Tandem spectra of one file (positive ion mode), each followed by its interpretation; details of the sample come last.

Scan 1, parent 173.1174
1) 109.1014 = 999 (C8H13+ (loss of CH2O2 + H2O))
2) 67.0547 = 727 (C5H7+)
3) 173.1175 = 104 (C9H17O3+ (precursor))
4) 81.0702 = 82 (C6H9+ (loss of C3H8O3))
5) 155.1068 = 72 (C9H15O2+ (loss of H2O))
6) 119.0857 = 70 (C9H11+ (loss of 3 H2O))
7) 83.0858 = 70 (C6H11+ (loss of C3H6O3))
8) 59.0497 = 48 (C3H7O+)
9) 95.0856 = 48 (C7H11+ (loss of C2H6O3))
10) 137.0962 = 39
11) 91.0544 = 36
12) 111.0806 = 33
13) 55.0548 = 32
14) 85.0650 = 29
15) 71.0495 = 28
16) 150.0143 = 26
17) 93.0700 = 24
ID: The ion is C9H17O3+. It comes off at 636 s.

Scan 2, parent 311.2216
1) 293.2116 = 999 (C18H29O3+ (loss of H2O))
2) 275.2008 = 660 (C18H27O2+ (loss of 2 H2O))
3) 71.0859 = 382 (C5H11+)
4) 81.0702 = 333 (C6H9+)
5) 167.1070 = 316 (C10H15O2+)
6) 67.0546 = 308 (C5H7+)
7) 109.1014 = 307 (C8H13+)
8) 99.0806 = 303 (C6H11O+)
9) 95.0857 = 260 (C7H11+)
10) 121.1014 = 226
11) 93.0701 = 218 (C7H9+)
12) 133.1014 = 214
13) 137.0963 = 196 (C9H13O+)
14) 97.1014 = 195 (C7H13+)
15) 107.0857 = 194 (C8H11+)
16) 247.2061 = 193 (C17H27O+ (loss of CH2O2 + H2O))
17) 155.1070 = 190 (C9H15O2+)
18) 177.1277 = 174 (C12H17O+)
19) 69.0703 = 162 (C5H9+)
20) 125.0963 = 162 (C8H13O+)
21) 83.0858 = 161 (C6H11+)
22) 151.1120 = 160 (C10H15O+)
23) 257.1900 = 157 (C18H25O+ (loss of 3 H2O))
24) 135.1169 = 150 (C10H15+)
25) 159.1169 = 146 (C12H15+)
26) 79.0546 = 145 (C6H7+)
27) 163.1119 = 139 (C11H15O+)
28) 55.0548 = 132 (C4H7+)
29) 123.0805 = 131 (C8H11O+)
30) 119.0857 = 129 (C9H11+)
31) 247.0472 = 126
32) 229.1956 = 125 (C17H25+ (loss of CH6O4))
33) 147.1169 = 122 (C11H15+)
34) 139.1118 = 120 (C9H15O+)
35) 149.0964 = 118 (C10H13O+)
36) 145.1012 = 118 (C11H13+)
ID: The ion is C18H31O4+. It comes off at 631 s.

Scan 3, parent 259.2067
1) 259.2064 = 999 (C18H27O+ (precursor))
2) 147.1169 = 454 (C11H15+)
3) 241.1954 = 446 (C18H25+ (loss of H2O))
4) 161.1328 = 355 (C12H17+ (loss of C6H10O))
5) 105.0699 = 301 (C8H9+)
6) 173.1327 = 296 (C13H17+ (loss of C5H10O))
7) 185.1323 = 207 (C14H17+ (loss of C4H10O))
8) 199.1481 = 186 (C15H19+ (loss of C3H8O))
9) 171.1176 = 177 (C13H15+ (loss of C5H12O))
10) 143.0856 = 173 (C11H11+)
11) 119.0857 = 131 (C9H11+)
12) 159.1172 = 125 (C12H15+)
13) 117.0701 = 122 (C9H9+)
14) 133.1013 = 120
15) 175.1488 = 118 (C13H19+ (loss of C5H8O))
16) 81.0702 = 117 (C6H9+)
17) 145.1012 = 117 (C11H13+)
18) 157.1016 = 107 (C12H13+)
19) 131.0857 = 106 (C10H11+)
20) 91.0544 = 95 (C7H7+)
21) 67.0547 = 89 (C5H7+)
22) 129.0697 = 81 (C10H9+)
23) 95.0856 = 78 (C7H11+)
24) 99.0806 = 76 (C6H11O+)
25) 93.0701 = 74 (C7H9+)
26) 149.1331 = 68 (C11H17+)
27) 109.1014 = 61 (C8H13+)
28) 79.0547 = 55 (C6H7+)
29) 107.0854 = 50 (C8H11+)
30) 231.2111 = 49 (C17H27+ (loss of CO))
31) 83.0856 = 49 (C6H11+)
32) 187.1477 = 49 (C14H19+ (loss of C4H8O))
33) 57.0704 = 44 (C4H9+)
34) 71.0859 = 44 (C5H11+)
35) 97.0649 = 41 (C6H9O+)
36) 55.0551 = 39 (C4H7+)
ID: The ion is C18H27O+. It comes off at 631 s.

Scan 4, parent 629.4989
1) 279.2321 = 999 (C18H31O2+)
2) 81.0701 = 229 (C6H9+)
3) 95.0856 = 218 (C7H11+)
4) 297.2426 = 152 (C18H33O3+)
5) 113.0962 = 125 (C7H13O+)
6) 85.1014 = 122 (C6H13+)
7) 67.0546 = 115 (C5H7+)
8) 71.0859 = 106 (C5H11+)
9) 99.0806 = 97 (C6H11O+)
10) 261.2217 = 96 (C18H29O+)
11) 109.1014 = 84 (C8H13+)
12) 147.1170 = 78 (C11H15+)
13) 149.1327 = 78 (C11H17+)
14) 123.1169 = 71 (C9H15+)
15) 133.1013 = 71
16) 163.1482 = 69 (C12H19+)
17) 137.1326 = 60 (C10H17+)
18) 243.2112 = 58 (C18H27+)
19) 121.1012 = 45
20) 181.1586 = 43 (C12H21O+)
21) 165.1276 = 43 (C11H17O+)
22) 107.0856 = 41 (C8H11+)
23) 131.1068 = 40
24) 161.1327 = 35
25) 167.1431 = 34
26) 69.0703 = 34
27) 135.1166 = 33
28) 93.0700 = 32
29) 83.0858 = 32
30) 187.1328 = 32
31) 173.1327 = 31
32) 151.1483 = 30
33) 195.1381 = 29
34) 179.1432 = 29
35) 209.1539 = 26
36) 91.0543 = 23
ID: The ion is C36H69O8+. It comes off at 621 s.

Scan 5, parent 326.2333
1) 290.2118 = 999 (C18H28NO2+ (loss of 2 H2O))
2) 138.1279 = 173 (C9H16N+)
3) 308.2239 = 160
4) 97.1013 = 149 (C7H13+)
5) 262.2163 = 148 (C17H28NO+ (loss of CH2O2 + H2O))
6) 125.0964 = 129 (C8H13O+)
7) 83.0857 = 113 (C6H11+)
8) 55.0548 = 107 (C4H7+)
9) 81.0700 = 103 (C6H9+)
10) 211.1331 = 99 (C12H19O3+)
11) 193.1227 = 93 (C12H17O2+)
12) 140.1069 = 92 (C8H14NO+)
13) 93.0702 = 83 (C7H9+)
14) 67.0547 = 76 (C5H7+)
15) 79.0546 = 76 (C6H7+)
16) 107.0857 = 75 (C8H11+)
17) 81.0338 = 68 (C5H5O+)
18) 95.0859 = 52 (C7H11+)
19) 91.0543 = 49 (C7H7+)
20) 293.2120 = 49
21) 238.1438 = 46 (C13H20NO3+ (loss of C5H12O))
22) 109.1013 = 43 (C8H13+)
23) 280.2278 = 41 (C17H30NO2+ (loss of CH2O2))
24) 121.1015 = 39
25) 136.1123 = 38
26) 69.0339 = 36
27) 147.1166 = 35
28) 154.1226 = 32
29) 69.0703 = 32
30) 82.0655 = 32
31) 95.0492 = 32
32) 133.1008 = 32
33) 119.0860 = 31
34) 149.0956 = 31
35) 189.1119 = 30
36) 157.1013 = 30
ID: The ion is C18H32NO4+. It comes off at 630 s.

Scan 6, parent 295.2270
1) 277.2164 = 999 (C18H29O2+ (loss of H2O))
2) 295.2270 = 681 (C18H31O3+ (precursor))
3) 67.0546 = 528 (C5H7+)
4) 109.1013 = 498 (C8H13+)
5) 95.0856 = 498 (C7H11+)
6) 93.0700 = 476 (C7H9+)
7) 81.0701 = 472 (C6H9+)
8) 137.0962 = 432 (C9H13O+)
9) 121.1013 = 390
10) 107.0856 = 343 (C8H11+)
11) 69.0703 = 327 (C5H9+)
12) 97.1013 = 300 (C7H13+)
13) 119.0856 = 275 (C9H11+)
14) 79.0545 = 275 (C6H7+)
15) 125.0962 = 273 (C8H13O+)
16) 71.0859 = 253 (C5H11+)
17) 135.1169 = 248 (C10H15+)
18) 151.1118 = 247 (C10H15O+)
19) 139.1118 = 228 (C9H15O+)
20) 83.0857 = 200 (C6H11+)
21) 249.2216 = 198 (C17H29O+ (loss of CH2O2))
22) 99.0805 = 196 (C6H11O+)
23) 133.1013 = 187
24) 147.1170 = 182 (C11H15+)
25) 55.0548 = 181 (C4H7+)
26) 149.1326 = 169 (C11H17+)
27) 161.1327 = 163 (C12H17+)
28) 189.1125 = 146
29) 91.0543 = 141 (C7H7+)
30) 259.2058 = 140 (C18H27O+ (loss of 2 H2O))
31) 105.0700 = 138 (C8H9+)
32) 83.0493 = 122 (C5H7O+)
33) 95.0492 = 119 (C6H7O+)
34) 97.0649 = 118 (C6H9O+)
35) 165.1275 = 107 (C11H17O+)
36) 181.1224 = 105 (C11H17O2+)
ID: The ion is C18H31O3+. It comes off at 623 s.

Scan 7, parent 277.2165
1) 277.2164 = 999 (C18H29O2+ (precursor))
2) 93.0700 = 336 (C7H9+)
3) 107.0856 = 237 (C8H11+)
4) 135.1169 = 218 (C10H15+)
5) 81.0701 = 213 (C6H9+)
6) 121.1012 = 186
7) 79.0545 = 177 (C6H7+)
8) 67.0546 = 175 (C5H7+)
9) 95.0856 = 160 (C7H11+)
10) 149.1326 = 149 (C11H17+)
11) 109.1012 = 122 (C8H13+)
12) 119.0856 = 105 (C9H11+)
13) 69.0703 = 103 (C5H9+)
14) 259.2059 = 102 (C18H27O+ (loss of H2O))
15) 147.1169 = 99 (C11H15+)
16) 133.1012 = 94
17) 161.1326 = 91 (C12H17+)
18) 105.0699 = 86 (C8H9+)
19) 55.0548 = 74 (C4H7+)
20) 91.0543 = 67 (C7H7+)
21) 83.0857 = 64 (C6H11+)
22) 241.1953 = 57 (C18H25+ (loss of 2 H2O))
23) 163.1482 = 56 (C12H19+)
24) 175.1482 = 51 (C13H19+)
25) 151.1118 = 49 (C10H15O+)
26) 71.0859 = 48 (C5H11+)
27) 171.1169 = 45
28) 97.1013 = 45 (C7H13+)
29) 95.0492 = 42 (C6H7O+)
30) 131.0856 = 41 (C10H11+)
31) 185.1325 = 40
32) 137.0961 = 39 (C9H13O+)
33) 221.1538 = 39 (C14H21O2+ (loss of C4H8))
34) 145.1013 = 38 (C11H13+)
35) 165.1274 = 38 (C11H17O+)
36) 123.1169 = 37 (C9H15+)
ID: The ion is C18H29O2+. It comes off at 624 s.

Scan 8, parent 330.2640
1) 155.1068 = 999 (C9H15O2+)
2) 173.1175 = 992 (C9H17O3+)
3) 109.1013 = 922 (C8H13+)
4) 67.0547 = 543 (C5H7+)
5) 81.0701 = 486 (C6H9+)
6) 277.2166 = 374 (C18H29O2+ (loss of 2 H2O + NH3))
7) 93.0700 = 222 (C7H9+)
8) 95.0857 = 212 (C7H11+)
9) 119.0857 = 185 (C9H11+)
10) 139.1119 = 172 (C9H15O+)
11) 295.2271 = 166 (C18H31O3+ (loss of H2O + NH3))
12) 83.0858 = 161 (C6H11+)
13) 69.0703 = 149 (C5H9+)
14) 121.1013 = 149
15) 123.1169 = 146 (C9H15+)
16) 107.0857 = 138 (C8H11+)
17) 79.0545 = 129 (C6H7+)
18) 137.0962 = 125 (C9H13O+)
19) 147.1170 = 112 (C11H15+)
20) 97.1013 = 103 (C7H13+)
21) 57.0340 = 101 (C3H5O+)
22) 125.0962 = 101 (C8H13O+)
23) 211.1331 = 98
24) 55.0548 = 97 (C4H7+)
25) 133.1014 = 89
26) 91.0543 = 86 (C7H7+)
27) 161.1327 = 82 (C12H17+)
28) 135.1169 = 81 (C10H15+)
29) 193.1225 = 81
30) 105.0700 = 81 (C8H9+)
31) 111.0805 = 78 (C7H11O+)
32) 83.0494 = 76 (C5H7O+)
33) 95.0492 = 69 (C6H7O+)
34) 149.1328 = 66 (C11H17+)
35) 140.1434 = 61
36) 97.0650 = 57 (C6H9O+)
ID: The ion is C18H36NO4+. It comes off at 634 s.

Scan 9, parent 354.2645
1) 154.1229 = 999 (C9H16NO+)
2) 172.1335 = 546 (C9H18NO2+)
3) 196.1335 = 531 (C11H18NO2+)
4) 294.2431 = 364 (C18H32NO2+ (loss of C2H4O2))
5) 354.2651 = 338 (C20H36NO4+ (precursor))
6) 100.1122 = 300 (C6H14N+)
7) 277.2168 = 211 (C18H29O2+ (loss of C2H7NO2))
8) 214.1442 = 172 (C11H20NO3+)
9) 336.2545 = 131 (C20H34NO3+ (loss of H2O))
10) 137.0963 = 106 (C9H13O+)
11) 142.1227 = 95 (C8H16NO+)
12) 109.1011 = 80 (C8H13+)
13) 276.2324 = 77 (C18H30NO+ (loss of C2H6O3))
14) 259.2059 = 65 (C18H27O+ (loss of C2H9NO3))
15) 60.0450 = 65 (C2H6NO+)
16) 167.1068 = 63 (C10H15O2+)
17) 67.0546 = 59 (C5H7+)
18) 95.0857 = 59 (C7H11+)
19) 93.0700 = 57 (C7H9+)
20) 81.0703 = 51 (C6H9+)
21) 107.0855 = 49 (C8H11+)
22) 71.0860 = 43 (C5H11+)
23) 121.1015 = 42
24) 119.0857 = 42 (C9H11+)
25) 318.2430 = 41 (C20H32NO2+ (loss of 2 H2O))
26) 125.0962 = 40 (C8H13O+)
27) 295.2261 = 40
28) 91.8886 = 31
29) 69.0703 = 31
30) 173.1180 = 27
31) 147.1175 = 27
32) 133.1015 = 26
33) 79.0546 = 25
34) 226.1440 = 25
35) 241.1960 = 22
36) 99.0806 = 22
ID: The ion is C20H36NO4+. It comes off at 632 s.

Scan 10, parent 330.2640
1) 81.0701 = 999 (C6H9+)
2) 277.2166 = 960 (C18H29O2+ (loss of 2 H2O + NH3))
3) 109.1013 = 874 (C8H13+)
4) 67.0547 = 845 (C5H7+)
5) 173.1176 = 749 (C9H17O3+)
6) 155.1068 = 703 (C9H15O2+)
7) 95.0856 = 562 (C7H11+)
8) 295.2269 = 520 (C18H31O3+ (loss of H2O + NH3))
9) 93.0700 = 517 (C7H9+)
10) 139.1119 = 427 (C9H15O+)
11) 69.0703 = 393 (C5H9+)
12) 83.0858 = 384 (C6H11+)
13) 125.0963 = 361 (C8H13O+)
14) 121.1014 = 326
15) 107.0857 = 311 (C8H11+)
16) 119.0856 = 302 (C9H11+)
17) 79.0545 = 299 (C6H7+)
18) 147.1170 = 266 (C11H15+)
19) 97.1013 = 259 (C7H13+)
20) 123.1170 = 253 (C9H15+)
21) 55.0548 = 253 (C4H7+)
22) 133.1014 = 234
23) 135.1168 = 228 (C10H15+)
24) 149.1325 = 227 (C11H17+)
25) 105.0700 = 215 (C8H9+)
26) 137.0964 = 209 (C9H13O+)
27) 193.1222 = 207
28) 211.1332 = 204
29) 161.1325 = 197 (C12H17+)
30) 83.0494 = 184 (C5H7O+)
31) 91.0544 = 179 (C7H7+)
32) 111.0805 = 174 (C7H11O+)
33) 71.0858 = 157 (C5H11+)
34) 95.0492 = 139 (C6H7O+)
35) 97.0649 = 131 (C6H9O+)
36) 165.1280 = 124 (C11H17O+)
ID: The ion is C18H36NO4+. It comes off at 628 s.

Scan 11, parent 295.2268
1) 277.2165 = 999 (C18H29O2+ (loss of H2O))
2) 67.0547 = 641 (C5H7+)
3) 125.0962 = 568 (C8H13O+)
4) 97.1013 = 566 (C7H13+)
5) 81.0701 = 526 (C6H9+)
6) 93.0700 = 507 (C7H9+)
7) 295.2271 = 443 (C18H31O3+ (precursor))
8) 109.1013 = 423 (C8H13+)
9) 107.0856 = 415 (C8H11+)
10) 95.0856 = 385 (C7H11+)
11) 83.0857 = 321 (C6H11+)
12) 121.1013 = 308
13) 79.0545 = 297 (C6H7+)
14) 69.0703 = 293 (C5H9+)
15) 55.0548 = 286 (C4H7+)
16) 189.1123 = 280
17) 135.1169 = 275 (C10H15+)
18) 71.0859 = 234 (C5H11+)
19) 119.0856 = 213 (C9H11+)
20) 139.1118 = 198 (C9H15O+)
21) 133.1013 = 196
22) 161.1327 = 191 (C12H17+)
23) 149.1327 = 188 (C11H17+)
24) 99.0806 = 184 (C6H11O+)
25) 151.1119 = 180 (C10H15O+)
26) 147.1169 = 178 (C11H15+)
27) 105.0700 = 169 (C8H9+)
28) 137.0962 = 164 (C9H13O+)
29) 91.0543 = 161 (C7H7+)
30) 259.2061 = 153 (C18H27O+ (loss of 2 H2O))
31) 83.0494 = 123 (C5H7O+)
32) 171.1018 = 110 (C9H15O3+)
33) 95.0493 = 108 (C6H7O+)
34) 165.1276 = 103 (C11H17O+)
35) 97.0650 = 96 (C6H9O+)
36) 179.1431 = 86 (C12H19O+)
ID: The ion is C18H31O3+. It comes off at 633 s.

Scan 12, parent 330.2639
1) 173.1176 = 999 (C9H17O3+)
2) 109.1013 = 907 (C8H13+)
3) 155.1068 = 849 (C9H15O2+)
4) 67.0547 = 641 (C5H7+)
5) 81.0702 = 632 (C6H9+)
6) 277.2165 = 518 (C18H29O2+ (loss of 2 H2O + NH3))
7) 95.0857 = 342 (C7H11+)
8) 93.0701 = 334 (C7H9+)
9) 69.0703 = 256 (C5H9+)
10) 121.1014 = 236
11) 295.2273 = 227 (C18H31O3+ (loss of H2O + NH3))
12) 83.0858 = 220 (C6H11+)
13) 119.0858 = 218 (C9H11+)
14) 79.0545 = 201 (C6H7+)
15) 107.0856 = 192 (C8H11+)
16) 139.1119 = 186 (C9H15O+)
17) 125.0963 = 184 (C8H13O+)
18) 97.1014 = 183 (C7H13+)
19) 123.1170 = 167 (C9H15+)
20) 55.0548 = 159 (C4H7+)
21) 105.0700 = 152 (C8H9+)
22) 147.1168 = 145 (C11H15+)
23) 137.0963 = 138 (C9H13O+)
24) 161.1328 = 136 (C12H17+)
25) 111.0807 = 129 (C7H11O+)
26) 133.1013 = 126
27) 211.1334 = 125
28) 149.1329 = 121 (C11H17+)
29) 83.0494 = 120 (C5H7O+)
30) 135.1169 = 118 (C10H15+)
31) 91.0544 = 115 (C7H7+)
32) 57.0341 = 111 (C3H5O+)
33) 189.1125 = 106 (C9H17O4+)
34) 193.1228 = 102
35) 97.0650 = 80 (C6H9O+)
36) 165.1275 = 78 (C11H17O+)
ID: The ion is C18H36NO4+. It comes off at 623 s.

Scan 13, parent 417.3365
1) 81.0702 = 999 (C6H9+)
2) 95.0857 = 993 (C7H11+)
3) 69.0703 = 862 (C5H9+)
4) 67.0547 = 680 (C5H7+)
5) 83.0858 = 599 (C6H11+)
6) 109.1013 = 593 (C8H13+)
7) 97.1013 = 569 (C7H13+)
8) 217.1954 = 529 (C16H25+)
9) 137.0963 = 500
10) 119.0857 = 428 (C9H11+)
11) 133.1013 = 422
12) 417.3367 = 402 (C27H45O3+ (precursor))
13) 147.1170 = 399 (C11H15+)
14) 55.0548 = 377 (C4H7+)
15) 135.1169 = 375 (C10H15+)
16) 93.0700 = 364 (C7H9+)
17) 121.1013 = 324
18) 107.0857 = 313 (C8H11+)
19) 123.1170 = 294 (C9H15+)
20) 161.1328 = 285 (C12H17+)
21) 265.2164 = 271
22) 111.1170 = 268
23) 105.0701 = 255 (C8H9+)
24) 235.2061 = 241 (C16H27O+)
25) 399.3259 = 220
26) 57.0704 = 219
27) 137.1325 = 214 (C10H17+)
28) 151.1119 = 211
29) 91.0543 = 192 (C7H7+)
30) 149.1326 = 183 (C11H17+)
31) 95.0492 = 180
32) 79.0545 = 178 (C6H7+)
33) 165.1275 = 167
34) 71.0859 = 152
35) 81.0338 = 141
36) 131.0857 = 140 (C10H11+)
ID: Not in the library, but it fragments like 4,5,9,9,13,20,20-heptamethyl-24-oxahexacyclo[17.3.2.0<1,18>.0<4,17>.0<5,14>.0< 8,13>]tetracos-10-yl acetate (CC(=O)OC1CCC2(C)C(CCC3(C)C2CCC2C4C5OCC4(CCC5(C)C)CCC23C)C1(C)C) offset by -68.0626 = -C5H8. Formula C27H44O3, [M+H]+. The link is tentative. It comes off at 633 s.

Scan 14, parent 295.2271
1) 277.2164 = 999 (C18H29O2+ (loss of H2O))
2) 125.0962 = 643 (C8H13O+)
3) 295.2268 = 478 (C18H31O3+ (precursor))
4) 67.0546 = 462 (C5H7+)
5) 81.0701 = 427 (C6H9+)
6) 97.1013 = 400 (C7H13+)
7) 95.0856 = 365 (C7H11+)
8) 109.1013 = 364 (C8H13+)
9) 93.0700 = 360 (C7H9+)
10) 107.0856 = 301 (C8H11+)
11) 121.1013 = 244
12) 83.0857 = 240 (C6H11+)
13) 135.1168 = 235 (C10H15+)
14) 79.0545 = 229 (C6H7+)
15) 137.0961 = 217 (C9H13O+)
16) 55.0548 = 213 (C4H7+)
17) 119.0856 = 212 (C9H11+)
18) 69.0703 = 203 (C5H9+)
19) 133.1013 = 203
20) 189.1123 = 195
21) 151.1118 = 191 (C10H15O+)
22) 71.0859 = 168 (C5H11+)
23) 147.1169 = 165 (C11H15+)
24) 55.0184 = 158 (C3H3O+)
25) 149.1326 = 155 (C11H17+)
26) 259.2058 = 150 (C18H27O+ (loss of 2 H2O))
27) 161.1326 = 143 (C12H17+)
28) 99.0806 = 141 (C6H11O+)
29) 91.0543 = 123 (C7H7+)
30) 167.1068 = 114 (C10H15O2+)
31) 105.0700 = 110 (C8H9+)
32) 111.0805 = 109 (C7H11O+)
33) 139.1119 = 107 (C9H15O+)
34) 165.1274 = 107 (C11H17O+)
35) 249.2216 = 99 (C17H29O+ (loss of CH2O2))
36) 83.0494 = 98 (C5H7O+)
ID: The ion is C18H31O3+. It comes off at 628 s.

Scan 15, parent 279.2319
1) 279.2322 = 999 (C18H31O2+ (precursor))
2) 81.0701 = 759 (C6H9+)
3) 95.0857 = 679 (C7H11+)
4) 67.0547 = 471 (C5H7+)
5) 109.1014 = 302 (C8H13+)
6) 85.1014 = 249 (C6H13+)
7) 71.0859 = 243 (C5H11+)
8) 113.0962 = 225 (C7H13O+)
9) 99.0806 = 183 (C6H11O+)
10) 123.1169 = 177 (C9H15+)
11) 147.1169 = 168 (C11H15+)
12) 133.1013 = 147
13) 137.1326 = 137 (C10H17+)
14) 261.2215 = 130 (C18H29O+ (loss of H2O))
15) 149.1328 = 114 (C11H17+)
16) 93.0700 = 110 (C7H9+)
17) 107.0856 = 99 (C8H11+)
18) 173.1328 = 97
19) 121.1013 = 95
20) 165.1275 = 94 (C11H17O+)
21) 69.0703 = 93 (C5H9+)
22) 135.1170 = 92 (C10H15+)
23) 243.2112 = 82 (C18H27+ (loss of 2 H2O))
24) 91.0543 = 70 (C7H7+)
25) 151.1484 = 68 (C11H19+)
26) 79.0545 = 66 (C6H7+)
27) 131.0858 = 66 (C10H11+)
28) 163.1484 = 62 (C12H19+)
29) 83.0858 = 62 (C6H11+)
30) 209.1538 = 60 (C13H21O2+ (loss of C5H10))
31) 57.0704 = 56 (C4H9+)
32) 145.1013 = 56 (C11H13+)
33) 119.0857 = 50 (C9H11+)
34) 105.0701 = 47 (C8H9+)
35) 97.1014 = 46 (C7H13+)
36) 181.1587 = 45 (C12H21O+ (loss of C6H10O))
ID: The ion is C18H31O2+. It comes off at 622 s.

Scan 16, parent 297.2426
1) 279.2321 = 999 (C18H31O2+ (loss of H2O))
2) 71.0859 = 672 (C5H11+)
3) 81.0701 = 563 (C6H9+)
4) 95.0856 = 521 (C7H11+)
5) 99.0805 = 516 (C6H11O+)
6) 85.1013 = 509 (C6H13+)
7) 113.0962 = 495 (C7H13O+)
8) 67.0546 = 339 (C5H7+)
9) 147.1169 = 321 (C11H15+)
10) 133.1013 = 249
11) 109.1013 = 235 (C8H13+)
12) 261.2215 = 219 (C18H29O+ (loss of 2 H2O))
13) 149.1326 = 175 (C11H17+)
14) 163.1483 = 156 (C12H19+)
15) 243.2109 = 155 (C18H27+ (loss of 3 H2O))
16) 123.1169 = 140 (C9H15+)
17) 121.1012 = 139
18) 165.1275 = 136 (C11H17O+)
19) 83.0858 = 122 (C6H11+)
20) 107.0856 = 121 (C8H11+)
21) 93.0700 = 113 (C7H9+)
22) 57.0704 = 112 (C4H9+)
23) 137.1326 = 106 (C10H17+)
24) 69.0703 = 102 (C5H9+)
25) 135.1168 = 100 (C10H15+)
26) 167.1433 = 95 (C11H19O+)
27) 91.0543 = 94 (C7H7+)
28) 181.1589 = 94 (C12H21O+)
29) 297.2423 = 79 (C18H33O3+ (precursor))
30) 173.1326 = 77
31) 153.1275 = 74 (C10H17O+)
32) 163.1118 = 72 (C11H15O+)
33) 131.0856 = 72 (C10H11+)
34) 97.1013 = 68 (C7H13+)
35) 119.0856 = 63 (C9H11+)
36) 151.1118 = 63 (C10H15O+)
ID: The ion is C18H33O3+. It comes off at 621 s.

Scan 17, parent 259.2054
1) 259.2059 = 999 (C18H27O+ (precursor))
2) 241.1953 = 440 (C18H25+ (loss of H2O))
3) 147.1169 = 373 (C11H15+)
4) 161.1327 = 332 (C12H17+ (loss of C6H10O))
5) 173.1327 = 306 (C13H17+ (loss of C5H10O))
6) 105.0700 = 296 (C8H9+)
7) 143.0856 = 194 (C11H11+)
8) 185.1326 = 177 (C14H17+ (loss of C4H10O))
9) 199.1482 = 171 (C15H19+ (loss of C3H8O))
10) 131.0856 = 171 (C10H11+)
11) 159.1170 = 143 (C12H15+)
12) 133.1012 = 140
13) 171.1170 = 140 (C13H15+ (loss of C5H12O))
14) 117.0700 = 134 (C9H9+)
15) 119.0857 = 126 (C9H11+)
16) 145.1011 = 104 (C11H13+)
17) 81.0701 = 95 (C6H9+)
18) 175.1482 = 93 (C13H19+ (loss of C5H8O))
19) 95.0856 = 90 (C7H11+)
20) 157.1014 = 90 (C12H13+)
21) 91.0543 = 88 (C7H7+)
22) 129.0698 = 77 (C10H9+)
23) 93.0698 = 75 (C7H9+)
24) 67.0547 = 63 (C5H7+)
25) 107.0853 = 59 (C8H11+)
26) 79.0545 = 54 (C6H7+)
27) 99.0806 = 52 (C6H11O+)
28) 69.0702 = 52 (C5H9+)
29) 189.1272 = 50 (C13H17O+ (loss of C5H10))
30) 83.0857 = 49 (C6H11+)
31) 231.2105 = 47 (C17H27+ (loss of CO))
32) 109.1011 = 45 (C8H13+)
33) 57.0704 = 44 (C4H9+)
34) 187.1485 = 42 (C14H19+ (loss of C4H8O))
35) 121.1013 = 39
36) 135.1166 = 34 (C10H15+)
ID: The ion is C18H27O+. It comes off at 625 s.

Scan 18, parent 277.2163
1) 277.2165 = 999 (C18H29O2+ (precursor))
2) 93.0700 = 304 (C7H9+)
3) 107.0856 = 206 (C8H11+)
4) 135.1169 = 189 (C10H15+)
5) 81.0701 = 187 (C6H9+)
6) 121.1013 = 174
7) 79.0545 = 167 (C6H7+)
8) 67.0547 = 166 (C5H7+)
9) 125.0962 = 135 (C8H13O+)
10) 95.0856 = 134 (C7H11+)
11) 149.1326 = 123 (C11H17+)
12) 109.1013 = 106 (C8H13+)
13) 147.1170 = 104 (C11H15+)
14) 161.1328 = 100 (C12H17+)
15) 259.2060 = 98 (C18H27O+ (loss of H2O))
16) 119.0855 = 98 (C9H11+)
17) 69.0703 = 98 (C5H9+)
18) 55.0548 = 89 (C4H7+)
19) 133.1013 = 84
20) 105.0699 = 70 (C8H9+)
21) 91.0543 = 69 (C7H7+)
22) 83.0857 = 58 (C6H11+)
23) 151.1119 = 58 (C10H15O+)
24) 163.1483 = 56 (C12H19+)
25) 97.1012 = 55 (C7H13+)
26) 241.1953 = 55 (C18H25+ (loss of 2 H2O))
27) 175.1486 = 48 (C13H19+)
28) 55.0184 = 46 (C3H3O+)
29) 131.0855 = 44 (C10H11+)
30) 163.1117 = 40 (C11H15O+)
31) 145.1014 = 39 (C11H13+)
32) 165.1277 = 38 (C11H17O+)
33) 221.1540 = 38 (C14H21O2+ (loss of C4H8))
34) 71.0860 = 38 (C5H11+)
35) 95.0493 = 38 (C6H7O+)
36) 159.1170 = 35 (C12H15+)
ID: The ion is C18H29O2+. It comes off at 630 s.

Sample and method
Instrument: Q Exactive
Study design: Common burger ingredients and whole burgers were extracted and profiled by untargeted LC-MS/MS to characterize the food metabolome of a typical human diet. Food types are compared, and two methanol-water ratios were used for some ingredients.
Run details: method: reverse phase C18, positive ESI, Q Exactive; material: Tomato; extract: methanol-water 4:1
Project: Burger ingredients common human diet
